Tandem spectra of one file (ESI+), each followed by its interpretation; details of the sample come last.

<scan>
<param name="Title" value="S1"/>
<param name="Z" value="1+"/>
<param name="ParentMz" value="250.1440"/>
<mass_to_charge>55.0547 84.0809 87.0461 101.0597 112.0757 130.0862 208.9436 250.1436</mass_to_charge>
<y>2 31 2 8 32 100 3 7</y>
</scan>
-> Composition C14H20NO3+; not identified further. Elutes at 2.2 min.
Annotated peaks: 250.1436: C14H20NO3+ precursor; 130.0862: C6H12NO2+ (C8H8O lost); 112.0757: C6H10NO+ (C8H10O2 lost); 101.0597: C5H9O2+ (C9H11NO lost); 84.0809: C5H10N+ (C9H10O3 lost)

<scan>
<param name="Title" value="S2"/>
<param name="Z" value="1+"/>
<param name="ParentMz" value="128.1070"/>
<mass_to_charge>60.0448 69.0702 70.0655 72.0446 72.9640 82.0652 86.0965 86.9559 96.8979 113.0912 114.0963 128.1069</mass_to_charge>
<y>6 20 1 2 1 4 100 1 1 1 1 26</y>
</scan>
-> Composition C7H14NO+; not identified further. Elutes at 2.2 min.
Annotated peaks: 128.1069: C7H14NO+ precursor; 86.0965: C5H12N+ (C2H2O lost); 69.0702: C5H9+ (C2H5NO lost); 60.0448: C2H6NO+ (C5H8 lost)
Candidates for C7H13NO [M+H]+, with the chance of each: N-pent-4-enylacetamide, C=CCCCNC(C)=O, p=30%; N-[(E)-pent-2-en-2-yl]acetamide, CCC=C(C)NC(C)=O, p=3%; not listed, p=67%

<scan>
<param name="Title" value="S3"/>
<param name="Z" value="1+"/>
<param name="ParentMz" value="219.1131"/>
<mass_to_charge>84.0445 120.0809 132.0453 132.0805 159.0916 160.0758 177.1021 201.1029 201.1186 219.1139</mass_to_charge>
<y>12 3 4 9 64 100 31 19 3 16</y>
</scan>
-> Ion C12H15N2O2+, likely [M+H]+ of C12H14N2O2; structure open. Class: Indoles and derivatives. Elutes at 2.2 min.
Annotated peaks: 219.1139: C12H15N2O2+ precursor; 201.1029: C12H13N2O+ (H2O lost); 177.1021: C10H13N2O+ (C2H2O lost); 160.0758: C10H10NO+ (C2H5NO lost); 159.0916: C10H11N2+ (C2H4O2 lost); 132.0805: C9H10N+ (C3H5NO2 lost); 84.0445: C4H6NO+ (C8H9NO lost)
Candidates for C12H14N2O2 [M+H]+, with the chance of each: N-Acetylserotonin, CC(=O)NCCc1c[nH]c2ccc(O)cc12, p=11%; 3a-acetoxyl-1,2,3,3a,8,8a-hexahydropyrrolo-[2,3-b]indol, CC(=O)OC12CCNC1Nc1ccccc12, p=3%; not listed, p=86%

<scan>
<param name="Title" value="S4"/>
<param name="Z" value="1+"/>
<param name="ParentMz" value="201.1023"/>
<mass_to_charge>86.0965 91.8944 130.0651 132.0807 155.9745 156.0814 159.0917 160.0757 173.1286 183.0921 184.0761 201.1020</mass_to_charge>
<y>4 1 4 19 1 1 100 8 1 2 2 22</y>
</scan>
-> Composition C12H13N2O+; not identified further. Elutes at 2.3 min.
Annotated peaks: 201.1020: C12H13N2O+ precursor; 160.0757: C10H10NO+ (C2H3N lost); 159.0917: C10H11N2+ (C2H2O lost); 132.0807: C9H10N+ (C3H3NO lost)

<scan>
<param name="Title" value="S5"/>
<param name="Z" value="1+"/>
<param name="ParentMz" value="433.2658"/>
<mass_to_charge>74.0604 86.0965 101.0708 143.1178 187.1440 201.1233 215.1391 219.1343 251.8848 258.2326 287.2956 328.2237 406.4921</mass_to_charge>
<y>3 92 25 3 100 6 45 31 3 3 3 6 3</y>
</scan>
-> Ion C19H37N4O7+, likely [M+H]+ of C19H36N4O7; structure open. Class: Polypeptides. Elutes at 2.3 min.
Annotated peaks: 328.2237: C16H30N3O4+ (C3H7NO3 lost); 219.1343: C9H19N2O4+; 215.1391: C10H19N2O3+; 201.1233: C9H17N2O3+; 187.1440: C9H19N2O2+; 101.0708: C4H9N2O+; 86.0965: C5H12N+

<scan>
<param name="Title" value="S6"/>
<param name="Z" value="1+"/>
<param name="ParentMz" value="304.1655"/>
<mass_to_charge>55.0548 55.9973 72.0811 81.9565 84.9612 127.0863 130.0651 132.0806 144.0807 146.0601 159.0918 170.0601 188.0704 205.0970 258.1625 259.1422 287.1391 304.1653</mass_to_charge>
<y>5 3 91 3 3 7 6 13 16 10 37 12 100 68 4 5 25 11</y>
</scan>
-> [M+H]+ of C16H21N3O3. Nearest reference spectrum Val-trp, CC(C)C(N)C(=O)NC(Cc1c[nH]c2ccccc12)C(=O)O; the fit is partial, so an isomer is as likely. (Organic acids and derivatives > Carboxylic acids and derivatives). Elutes at 2.4 min.
Annotated peaks: 304.1653: C16H22N3O3+ precursor; 287.1391: C16H19N2O3+ (NH3 lost); 205.0970: C11H13N2O2+ (C5H9NO lost); 188.0704: C11H10NO2+ (C5H12N2O lost); 170.0601: C11H8NO+ (C5H14N2O2 lost); 159.0918: C10H11N2+ (C6H11NO3 lost); 146.0601: C9H8NO+ (C7H14N2O2 lost); 144.0807: C10H10N+ (C6H12N2O3 lost); 132.0806: C9H10N+ (C7H12N2O3 lost); 130.0651: C9H8N+ (C7H14N2O3 lost); 127.0863: C6H11N2O+ (C10H11NO2 lost); 72.0811: C4H10N+; 55.0548: C4H7+

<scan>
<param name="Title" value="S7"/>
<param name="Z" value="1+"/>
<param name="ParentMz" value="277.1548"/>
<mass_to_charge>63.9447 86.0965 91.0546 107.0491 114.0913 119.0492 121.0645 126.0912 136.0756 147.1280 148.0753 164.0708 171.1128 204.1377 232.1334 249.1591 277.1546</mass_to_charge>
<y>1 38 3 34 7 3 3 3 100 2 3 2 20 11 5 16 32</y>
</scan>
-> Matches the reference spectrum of Cyclo(Tyr-Leu). Formula C15H20N2O3, ion [M+H]+, structure CC(C)CC1NC(=O)C(Cc2ccc(O)cc2)NC1=O. A positional isomer or stereoisomer could give the same spectrum. Belongs to Organic acids and derivatives / Carboxylic acids and derivatives. Elutes at 2.4 min.
Annotated peaks: 277.1546: C15H21N2O3+ precursor; 249.1591: C14H21N2O2+ (CO lost); 232.1334: C14H18NO2+ (CH3NO lost); 204.1377: C13H18NO+ (C2H3NO2 lost); 171.1128: C8H15N2O2+ (C7H6O lost); 164.0708: C9H10NO2+ (C6H11NO lost); 148.0753: C9H10NO+ (C6H11NO2 lost); 136.0756: C8H10NO+ (C7H11NO2 lost); 126.0912: C7H12NO+ (C8H9NO2 lost); 121.0645: C8H9O+ (C7H12N2O2 lost); 119.0492: C8H7O+ (C7H14N2O2 lost); 114.0913: C6H12NO+ (C9H9NO2 lost); 107.0491: C7H7O+ (C8H14N2O2 lost); 91.0546: C7H7+ (C8H14N2O3 lost); 86.0965: C5H12N+ (C10H9NO3 lost)

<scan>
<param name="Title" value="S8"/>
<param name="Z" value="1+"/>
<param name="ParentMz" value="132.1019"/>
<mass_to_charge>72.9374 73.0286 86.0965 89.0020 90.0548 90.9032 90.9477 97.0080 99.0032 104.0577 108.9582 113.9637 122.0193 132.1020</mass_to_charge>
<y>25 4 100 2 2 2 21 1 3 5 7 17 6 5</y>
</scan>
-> Ion C6H14NO2+, likely [M+H]+ of C6H13NO2; structure open. Class: Carboxylic acids and derivatives. Elutes at 2.4 min.
Annotated peaks: 132.1020: C6H14NO2+ precursor; 86.0965: C5H12N+ (CH2O2 lost); 73.0286: C3H5O2+ (C3H9N lost)
Candidates for C6H13NO2 [M+H]+, with the chance of each: Leucine, CC(C)CC(N)C(=O)O, p=17%; Isoleucine, CCC(C)C(N)C(=O)O, p=6%; not listed, p=77%

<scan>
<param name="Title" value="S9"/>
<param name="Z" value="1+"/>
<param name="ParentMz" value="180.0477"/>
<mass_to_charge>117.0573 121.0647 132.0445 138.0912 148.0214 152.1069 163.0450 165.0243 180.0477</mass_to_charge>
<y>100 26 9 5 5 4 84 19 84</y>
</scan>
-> Ion C9H10NOS+, likely [M+H]+ of C9H9NOS; structure open. Class: Indoles and derivatives. Elutes at 2.5 min.
Annotated peaks: 180.0477: C9H10NOS+ precursor; 165.0243: C8H7NOS+•; 163.0450: C9H9NS+•; 148.0214: C8H6NS+ (CH4O lost); 132.0445: C8H6NO+ (CH4S lost); 121.0647: C8H9O+ (CHNS lost); 117.0573: C8H7N+•
Candidates for C9H9NOS [M+H]+, with the chance of each: 3-methylsulfinyl-1H-indole, CS(=O)c1c[nH]c2ccccc12, p=20%; not listed, p=80%

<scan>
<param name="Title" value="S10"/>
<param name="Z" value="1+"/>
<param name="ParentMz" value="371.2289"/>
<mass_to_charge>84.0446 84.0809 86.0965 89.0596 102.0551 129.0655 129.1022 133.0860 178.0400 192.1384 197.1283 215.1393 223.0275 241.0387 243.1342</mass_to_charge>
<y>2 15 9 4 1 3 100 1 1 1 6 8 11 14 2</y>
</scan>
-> Composition C17H31N4O5+; not identified further. Elutes at 2.5 min.
Annotated peaks: 215.1393: C10H19N2O3+ (C7H12N2O2 lost); 197.1283: C10H17N2O2+ (C7H14N2O3 lost); 129.1022: C6H13N2O+; 86.0965: C5H12N+; 84.0809: C5H10N+

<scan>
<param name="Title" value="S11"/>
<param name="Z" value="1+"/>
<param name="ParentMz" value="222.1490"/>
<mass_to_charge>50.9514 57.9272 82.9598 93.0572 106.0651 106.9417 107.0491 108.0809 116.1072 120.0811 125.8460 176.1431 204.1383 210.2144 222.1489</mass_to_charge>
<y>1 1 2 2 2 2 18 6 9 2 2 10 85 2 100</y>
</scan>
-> Composition C13H20NO2+; not identified further. Elutes at 2.5 min.
Annotated peaks: 222.1489: C13H20NO2+ precursor; 204.1383: C13H18NO+ (H2O lost); 176.1431: C12H18N+ (CH2O2 lost); 116.1072: C6H14NO+ (C7H6O lost); 108.0809: C7H10N+ (C6H10O2 lost); 107.0491: C7H7O+ (C6H13NO lost)

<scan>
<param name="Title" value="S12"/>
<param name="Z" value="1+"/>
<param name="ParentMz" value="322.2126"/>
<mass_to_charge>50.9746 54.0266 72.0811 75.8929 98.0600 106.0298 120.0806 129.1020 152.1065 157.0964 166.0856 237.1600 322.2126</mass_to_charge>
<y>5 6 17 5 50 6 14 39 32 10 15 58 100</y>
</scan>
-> Best ion formula, uncertain: C17H28N3O3+. Elutes at 2.5 min.
Annotated peaks: 322.2126: C17H28N3O3+ precursor; 237.1600: C13H21N2O2+ (C4H7NO lost); 166.0856: C9H12NO2+ (C8H16N2O lost); 157.0964: C7H13N2O2+ (C10H15NO lost); 152.1065: C9H14NO+ (C8H14N2O2 lost); 129.1020: C6H13N2O+ (C11H15NO2 lost); 120.0806: C8H10N+; 98.0600: C5H8NO+; 72.0811: C4H10N+
Candidates for C17H27N3O3 [M+H]+, with the chance of each: O=C1CCCN1CCC(CCN1CCCC1=O)N1CCCC1=O (in silico), p=14%; not listed, p=86%

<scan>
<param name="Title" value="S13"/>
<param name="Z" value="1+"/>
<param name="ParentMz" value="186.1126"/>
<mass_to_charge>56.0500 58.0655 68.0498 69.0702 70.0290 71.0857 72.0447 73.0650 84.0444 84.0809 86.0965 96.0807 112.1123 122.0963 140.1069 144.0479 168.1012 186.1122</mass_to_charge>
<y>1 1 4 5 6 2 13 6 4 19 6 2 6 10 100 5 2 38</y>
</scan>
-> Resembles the [M+H]+ spectrum of 2-methyl-2-(piperidin-1-yl)propanoic acid (CC(C)(C(=O)O)N1CCCCC1, m/z 172.1332); the precursor differs by +O -H2. So [M+H]+ of C9H15NO3. The scaffold is a hypothesis. Elutes at 2.6 min.
Annotated peaks: 186.1122: C9H16NO3+ precursor; 140.1069: C8H14NO+ (CH2O2 lost); 86.0965: C5H12N+ (C4H4O3 lost); 84.0809: C5H10N+ (C4H6O3 lost); 84.0444: C4H6NO+ (C5H10O2 lost); 72.0447: C3H6NO+ (C6H10O2 lost); 70.0290: C3H4NO+ (C6H12O2 lost); 69.0702: C5H9+ (C4H7NO3 lost); 58.0655: C3H8N+ (C6H8O3 lost); 56.0500: C3H6N+ (C6H10O3 lost)

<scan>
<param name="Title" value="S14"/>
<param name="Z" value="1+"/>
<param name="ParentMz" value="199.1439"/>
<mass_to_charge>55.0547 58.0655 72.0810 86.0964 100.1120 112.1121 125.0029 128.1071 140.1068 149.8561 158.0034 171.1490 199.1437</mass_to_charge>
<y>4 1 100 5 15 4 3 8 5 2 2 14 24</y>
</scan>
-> Composition C10H19N2O2+; not identified further. Class: Carboxylic acids and derivatives. Elutes at 2.6 min.
Annotated peaks: 199.1437: C10H19N2O2+ precursor; 171.1490: C9H19N2O+ (CO lost); 140.1068: C8H14NO+ (C2H5NO lost); 128.1071: C7H14NO+ (C3H5NO lost); 112.1121: C7H14N+ (C3H5NO2 lost); 100.1120: C6H14N+ (C4H5NO2 lost); 86.0964: C5H12N+ (C5H7NO2 lost); 72.0810: C4H10N+ (C6H9NO2 lost)
Candidates, with the chance of each: 3,6-Diisopropylpiperazine-2,5-dione, CC(C)C1NC(=O)C(C(C)C)NC1=O as [M+H]+, p=18%; Valylvaline, CC(C)C(N)C(=O)NC(C(=O)O)C(C)C as [M+H-H2O]+, p=5%; 3-ethyl-3-methyl-6-propan-2-ylpiperazine-2,5-dione, CCC1(C)NC(=O)C(C(C)C)NC1=O as [M+H]+, p=4%; 3-propan-2-yl-6-propylpiperazine-2,5-dione, CCCC1NC(=O)C(C(C)C)NC1=O as [M+H]+, p=4%; not listed, p=69%

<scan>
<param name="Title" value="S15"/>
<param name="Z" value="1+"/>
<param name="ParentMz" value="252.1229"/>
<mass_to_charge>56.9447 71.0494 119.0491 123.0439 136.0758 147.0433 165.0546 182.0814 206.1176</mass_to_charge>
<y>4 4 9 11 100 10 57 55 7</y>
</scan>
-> [M+H]+, C13H17NO4, CCCC(=O)NC(Cc1ccc(O)cc1)C(=O)O, Tyr-C4:0 [level 2]. Elutes at 2.6 min.
Annotated peaks: 206.1176: C12H16NO2+ (CH2O2 lost); 182.0814: C9H12NO3+ from *NC(Cc1ccc(O)cc1)C(=O)O; 165.0546: C9H9O3+ from *C(Cc1ccc(O)cc1)C(=O)O; 147.0433: C9H7O2+ (C4H11NO2 lost); 136.0758: C8H10NO+ tyrosine immonium; 123.0439: C7H7O2+ (C6H11NO2 lost); 119.0491: C8H7O+ (C5H11NO3 lost); 71.0494: C4H7O+ from *C(=O)CCC

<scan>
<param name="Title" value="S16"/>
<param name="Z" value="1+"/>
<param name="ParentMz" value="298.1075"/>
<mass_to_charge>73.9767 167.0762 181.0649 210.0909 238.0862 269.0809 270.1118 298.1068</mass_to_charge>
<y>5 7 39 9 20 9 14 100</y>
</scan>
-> Best ion formula, uncertain: C17H16NO4+. Elutes at 2.6 min.
Annotated peaks: 298.1068: C17H16NO4+ precursor; 270.1118: C16H16NO3+ (CO lost); 269.0809: C16H13O4+ (CH3N lost); 238.0862: C15H12NO2+ (C2H4O2 lost); 210.0909: C14H12NO+ (C3H4O3 lost); 181.0649: C13H9O+ (C4H7NO3 lost)
Candidates for C17H15NO4 [M+H]+, with the chance of each: methyl 2-(9H-xanthene-9-carbonylamino)acetate, COC(=O)CNC(=O)C1c2ccccc2Oc2ccccc21, p=8%; O=CN1CCC23C4=C1Cc1ccc(O)c(c12)OC3C(=O)CC4 (in silico), p=6%; not listed, p=86%

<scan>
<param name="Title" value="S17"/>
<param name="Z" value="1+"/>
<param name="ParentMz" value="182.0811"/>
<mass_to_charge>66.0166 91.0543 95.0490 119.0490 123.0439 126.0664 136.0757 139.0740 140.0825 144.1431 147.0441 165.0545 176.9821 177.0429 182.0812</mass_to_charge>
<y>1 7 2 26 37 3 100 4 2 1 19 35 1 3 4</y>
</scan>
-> Tyrosine, C9H11NO3, [M+H]+, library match (level 2). SMILES NC(Cc1ccc(O)cc1)C(=O)O. (Carboxylic acids and derivatives) May be an in-source fragment of S15. Elutes at 2.6 min.
Annotated peaks: 182.0812: C9H12NO3+ precursor; 165.0545: C9H9O3+ (NH3 lost); 147.0441: C9H7O2+ (H2O + NH3 lost); 136.0757: C8H10NO+ (CH2O2 lost); 123.0439: C7H7O2+ (C2H5NO lost); 119.0490: C8H7O+ (CH5NO2 lost); 95.0490: C6H7O+ (C3H5NO2 lost); 91.0543: C7H7+ (C2H5NO3 lost)

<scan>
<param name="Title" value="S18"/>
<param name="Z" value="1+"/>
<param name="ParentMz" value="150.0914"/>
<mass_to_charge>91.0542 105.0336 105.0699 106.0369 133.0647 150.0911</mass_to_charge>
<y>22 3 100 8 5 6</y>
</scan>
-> Composition C9H12NO+; not identified further. Class: Benzene and substituted derivatives. Elutes at 2.6 min.
Annotated peaks: 150.0911: C9H12NO+ precursor; 133.0647: C9H9O+ (NH3 lost); 105.0699: C8H9+ (CH3NO lost); 91.0542: C7H7+ (C2H5NO lost)

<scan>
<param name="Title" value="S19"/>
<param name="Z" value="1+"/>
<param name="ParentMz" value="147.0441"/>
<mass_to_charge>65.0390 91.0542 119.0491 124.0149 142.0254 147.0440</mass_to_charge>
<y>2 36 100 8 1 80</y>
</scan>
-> Composition C9H7O2+; not identified further. May be an in-source fragment. Elutes at 2.6 min.
Annotated peaks: 147.0440: C9H7O2+ precursor; 119.0491: C8H7O+ (CO lost); 91.0542: C7H7+ (C2O2 lost)

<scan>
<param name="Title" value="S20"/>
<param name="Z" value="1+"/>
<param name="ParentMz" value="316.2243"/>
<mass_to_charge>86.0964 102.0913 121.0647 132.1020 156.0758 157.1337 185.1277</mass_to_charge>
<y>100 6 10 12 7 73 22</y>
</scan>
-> Ion C15H30N3O4+, likely [M+H]+ of C15H29N3O4; structure open. Elutes at 2.7 min.
Annotated peaks: 185.1277: C9H17N2O2+ (C6H13NO2 lost); 157.1337: C8H17N2O+ (C7H13NO3 lost); 156.0758: C6H10N3O2+ (C9H20O2 lost); 132.1020: C6H14NO2+ (C9H16N2O2 lost); 121.0647: C8H9O+ (C7H21N3O3 lost); 102.0913: C5H12NO+; 86.0964: C5H12N+
Candidates for C15H29N3O4 [M+H]+, with the chance of each: Ala-Ile-Ile, CCC(C)C(NC(=O)C(NC(=O)C(C)N)C(C)CC)C(=O)O, p=8%; Ala-Ile-Leu, CCC(C)C(NC(=O)C(C)N)C(=O)NC(CC(C)C)C(=O)O, p=6%; Ala-Leu-Ile, CCC(C)C(NC(=O)C(CC(C)C)NC(=O)C(C)N)C(=O)O, p=5%; Ala-Leu-Leu, CC(C)CC(NC(=O)C(CC(C)C)NC(=O)C(C)N)C(=O)O, p=3%; not listed, p=78%

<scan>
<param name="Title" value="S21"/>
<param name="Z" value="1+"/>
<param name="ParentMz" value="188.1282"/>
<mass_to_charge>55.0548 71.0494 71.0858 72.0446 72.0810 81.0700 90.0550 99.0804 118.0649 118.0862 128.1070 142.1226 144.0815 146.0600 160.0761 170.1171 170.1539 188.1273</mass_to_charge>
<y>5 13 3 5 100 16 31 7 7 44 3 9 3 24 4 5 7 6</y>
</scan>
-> Ion C9H18NO3+, likely [M+H]+ of C9H17NO3; structure open. Class: Carboxylic acids and derivatives. Elutes at 2.7 min.
Annotated peaks: 188.1273: C9H18NO3+ precursor; 170.1171: C9H16NO2+ (H2O lost); 142.1226: C8H16NO+ (CH2O2 lost); 118.0862: C5H12NO2+ (C4H6O lost); 118.0649: C8H8N+ (CH10O3 lost); 99.0804: C6H11O+ (C3H7NO2 lost); 90.0550: C3H8NO2+ (C6H10O lost); 81.0700: C6H9+ (C3H9NO3 lost); 72.0810: C4H10N+ (C5H8O3 lost); 72.0446: C3H6NO+ (C6H12O2 lost); 71.0494: C4H7O+ (C5H11NO2 lost); 55.0548: C4H7+ (C5H11NO3 lost)

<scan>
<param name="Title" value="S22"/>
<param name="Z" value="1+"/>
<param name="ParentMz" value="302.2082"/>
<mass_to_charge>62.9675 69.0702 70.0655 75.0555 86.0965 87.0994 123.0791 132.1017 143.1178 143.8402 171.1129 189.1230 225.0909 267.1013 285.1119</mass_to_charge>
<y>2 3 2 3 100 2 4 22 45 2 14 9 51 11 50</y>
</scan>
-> Ion C14H28N3O4+, likely [M+H]+ of C14H27N3O4; structure open. Class: Polypeptides. Elutes at 2.7 min.
Annotated peaks: 189.1230: C8H17N2O3+ (C6H11NO lost); 171.1129: C8H15N2O2+ (C6H13NO2 lost); 143.1178: C7H15N2O+ (C7H13NO3 lost); 132.1017: C6H14NO2+ (C8H14N2O2 lost); 86.0965: C5H12N+

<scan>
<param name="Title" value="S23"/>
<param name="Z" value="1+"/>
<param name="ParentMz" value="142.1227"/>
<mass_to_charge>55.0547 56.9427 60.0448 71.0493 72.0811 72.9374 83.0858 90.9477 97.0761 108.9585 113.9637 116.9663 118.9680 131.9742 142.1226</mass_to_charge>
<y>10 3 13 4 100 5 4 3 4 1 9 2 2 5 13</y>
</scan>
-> Ion C8H16NO+, likely [M+H]+ of C8H15NO; structure open. Elutes at 2.7 min.
Annotated peaks: 142.1226: C8H16NO+ precursor; 72.0811: C4H10N+ (C4H6O lost); 71.0493: C4H7O+ (C4H9N lost); 60.0448: C2H6NO+ (C6H10 lost); 55.0547: C4H7+ (C4H9NO lost)

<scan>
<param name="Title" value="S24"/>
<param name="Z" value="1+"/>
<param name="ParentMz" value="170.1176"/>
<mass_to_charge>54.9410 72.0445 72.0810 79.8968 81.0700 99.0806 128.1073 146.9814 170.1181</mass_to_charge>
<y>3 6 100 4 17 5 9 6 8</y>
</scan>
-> Composition C9H16NO2+; not identified further. Elutes at 2.7 min.
Annotated peaks: 170.1181: C9H16NO2+ precursor; 128.1073: C7H14NO+ (C2H2O lost); 99.0806: C6H11O+ (C3H5NO lost); 81.0700: C6H9+ (C3H7NO2 lost); 72.0810: C4H10N+ (C5H6O2 lost); 72.0445: C3H6NO+ (C6H10O lost)
Candidates for C9H15NO2 [M+H]+, with the chance of each: C=CC(=O)NC(=O)CCC(C)C (in silico), p=6%; N-prop-2-enoylhexanamide, C=CC(=O)NC(=O)CCCCC, p=5%; not listed, p=89%

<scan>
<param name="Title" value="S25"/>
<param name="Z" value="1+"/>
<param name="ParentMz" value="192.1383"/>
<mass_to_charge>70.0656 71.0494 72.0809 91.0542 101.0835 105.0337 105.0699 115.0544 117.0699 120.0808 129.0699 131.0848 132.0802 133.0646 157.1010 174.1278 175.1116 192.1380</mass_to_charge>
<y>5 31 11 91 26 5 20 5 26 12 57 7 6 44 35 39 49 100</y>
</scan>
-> Composition C12H18NO+; not identified further. Elutes at 2.7 min.
Annotated peaks: 192.1380: C12H18NO+ precursor; 175.1116: C12H15O+ (NH3 lost); 174.1278: C12H16N+ (H2O lost); 157.1010: C12H13+ (H2O + NH3 lost); 133.0646: C9H9O+ (C3H9N lost); 132.0802: C9H10N+ (C3H8O lost); 131.0848: C10H11+ (C2H7NO lost); 129.0699: C10H9+ (C2H9NO lost); 120.0808: C8H10N+ (C4H8O lost); 117.0699: C9H9+ (C3H9NO lost); 115.0544: C9H7+ (C3H11NO lost); 105.0699: C8H9+ (C4H9NO lost); 105.0337: C7H5O+ (C5H13N lost); 91.0542: C7H7+ (C5H11NO lost); 72.0809: C4H10N+ (C8H8O lost); 71.0494: C4H7O+ (C8H11N lost); 70.0656: C4H8N+ (C8H10O lost)

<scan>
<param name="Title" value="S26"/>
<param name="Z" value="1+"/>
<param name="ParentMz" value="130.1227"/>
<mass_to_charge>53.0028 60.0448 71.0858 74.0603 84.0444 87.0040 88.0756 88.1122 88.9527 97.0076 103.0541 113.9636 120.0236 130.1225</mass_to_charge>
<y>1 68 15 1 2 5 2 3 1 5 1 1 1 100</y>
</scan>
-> Ion C7H16NO+, likely [M+H]+ of C7H15NO; structure open. Elutes at 2.8 min.
Annotated peaks: 130.1225: C7H16NO+ precursor; 88.1122: C5H14N+ (C2H2O lost); 71.0858: C5H11+ (C2H5NO lost); 60.0448: C2H6NO+ (C5H10 lost)
Candidates for C7H15NO [M+H]+, with the chance of each: N-pentylacetamide, CCCCCNC(C)=O, p=7%; N-(3-Methylbutyl)acetamide, CC(=O)NCCC(C)C, p=4%; not listed, p=89%

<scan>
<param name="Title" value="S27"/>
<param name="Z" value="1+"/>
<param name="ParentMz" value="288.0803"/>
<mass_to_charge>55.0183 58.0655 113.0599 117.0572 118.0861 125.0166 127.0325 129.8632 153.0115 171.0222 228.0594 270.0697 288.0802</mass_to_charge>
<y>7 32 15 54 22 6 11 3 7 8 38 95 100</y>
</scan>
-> Ion C14H14N3O2S+, likely [M+H]+ of C14H13N3O2S; structure open. Elutes at 2.8 min.
Annotated peaks: 288.0802: C14H14N3O2S+ precursor; 270.0697: C14H12N3OS+ (H2O lost); 228.0594: C12H10N3S+ (C2H4O2 lost); 171.0222: C6H7N2O2S+ (C8H7N lost); 153.0115: C6H5N2OS+ (C8H9NO lost); 127.0325: C5H7N2S+ (C9H7NO2 lost); 125.0166: C5H5N2S+ (C9H9NO2 lost); 117.0572: C8H7N+•; 113.0599: C6H9O2+ (C8H5N3S lost); 58.0655: C3H8N+; 55.0183: C3H3O+

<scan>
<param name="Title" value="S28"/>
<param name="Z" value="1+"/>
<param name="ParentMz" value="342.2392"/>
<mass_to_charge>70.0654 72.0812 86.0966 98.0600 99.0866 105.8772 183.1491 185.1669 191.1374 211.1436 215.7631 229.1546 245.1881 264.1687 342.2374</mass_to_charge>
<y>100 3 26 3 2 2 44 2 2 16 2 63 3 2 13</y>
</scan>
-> Level 2: diprotin A | C17H31N3O4 | [M+H]+ | C(C)(CC)C(NC(=O)C1CCCN1C(=O)C(N)C(C)CC)C(=O)O Stereochemistry is not determined. Class: Organic acids and derivatives > Carboxylic acids and derivatives. Elutes at 2.8 min.
Annotated peaks: 342.2374: C17H32N3O4+ precursor; 229.1546: C11H21N2O3+ (C6H11NO lost); 211.1436: C11H19N2O2+ (C6H13NO2 lost); 183.1491: C10H19N2O+ (C7H13NO3 lost); 98.0600: C5H8NO+; 86.0966: C5H12N+; 70.0654: C4H8N+

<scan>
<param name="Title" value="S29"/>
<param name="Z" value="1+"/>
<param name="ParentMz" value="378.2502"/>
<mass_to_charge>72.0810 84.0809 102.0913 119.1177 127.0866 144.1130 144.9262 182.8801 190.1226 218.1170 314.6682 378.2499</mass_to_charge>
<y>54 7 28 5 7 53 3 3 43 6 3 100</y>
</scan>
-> Ion C19H32N5O3+, likely [M+H]+ of C19H31N5O3; structure open. Class: Carboxylic acids and derivatives. Elutes at 2.8 min.
Annotated peaks: 378.2499: C19H32N5O3+ precursor; 218.1170: C13H16NO2+ (C6H16N4O lost); 190.1226: C12H16NO+ (C7H16N4O2 lost); 144.1130: C6H14N3O+; 127.0866: C6H11N2O+; 119.1177: C5H15N2O+; 102.0913: C5H12NO+; 84.0809: C5H10N+; 72.0810: C4H10N+

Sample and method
Source given for the study: environmental samples
Instrument: Q Exactive
Preparation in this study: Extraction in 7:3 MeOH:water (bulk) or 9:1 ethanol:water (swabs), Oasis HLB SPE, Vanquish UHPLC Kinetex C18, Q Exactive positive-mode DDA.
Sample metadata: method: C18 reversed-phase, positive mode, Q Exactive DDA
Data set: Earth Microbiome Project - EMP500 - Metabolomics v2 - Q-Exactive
